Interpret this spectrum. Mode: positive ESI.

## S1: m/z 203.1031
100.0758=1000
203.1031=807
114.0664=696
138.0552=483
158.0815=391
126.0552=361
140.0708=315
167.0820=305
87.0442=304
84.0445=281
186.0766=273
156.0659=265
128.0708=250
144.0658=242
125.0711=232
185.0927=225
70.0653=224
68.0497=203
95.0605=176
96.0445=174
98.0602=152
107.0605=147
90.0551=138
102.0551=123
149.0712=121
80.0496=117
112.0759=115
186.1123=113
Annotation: Ion formula C8H15N2O4+; adduct and structure open. RT = 12.2 min Collision energy 53.
Annotated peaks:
- 68.0497: C4H6N+
- 70.0653: C4H8N+
- 80.0496: C5H6N+
- 84.0445: C4H6NO+
- 87.0442: C4H7O2+
- 90.0551: C3H8NO2+
- 95.0605: C5H7N2+
- 96.0445: C5H6NO+
- 98.0602: C5H8NO+
- 100.0758: C5H10NO+
- 102.0551: C4H8NO2+
- 107.0605: C6H7N2+ loss of C2H8O4
- 112.0759: C6H10NO+ loss of C2H5NO3
- 125.0711: C6H9N2O+ loss of C2H6O3
- 126.0552: C6H8NO2+ loss of C2H7NO2
- 128.0708: C6H10NO2+ loss of C2H5NO2
- 138.0552: C7H8NO2+ loss of CH7NO2
- 140.0708: C7H10NO2+ loss of CH5NO2
- 144.0658: C6H10NO3+ loss of C2H5NO
- 149.0712: C8H9N2O+ loss of 3 H2O
- 156.0659: C7H10NO3+ loss of CH5NO
- 158.0815: C7H12NO3+ loss of CH3NO
- 167.0820: C8H11N2O2+ loss of 2 H2O
- 185.0927: C8H13N2O3+ loss of H2O
- 186.0766: C8H12NO4+ loss of NH3
- 203.1031: precursor

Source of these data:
Source given for the study: Mus musculus
Acquired on: Thermo Q Exactive Orbitrap
Study design: Germ-free NOD mice were colonized with stool microbiota from human trial participants who did or did not respond to short-chain fatty acid biotherapy. Stool metabolomes of the pups were compared between mice receiving responder and non-responder microbiota.
Sample: chromatography: HILIC; Merck SeQuant ZIC-pHILIC (150 x 2.1mm,5um); material: Feces
Project: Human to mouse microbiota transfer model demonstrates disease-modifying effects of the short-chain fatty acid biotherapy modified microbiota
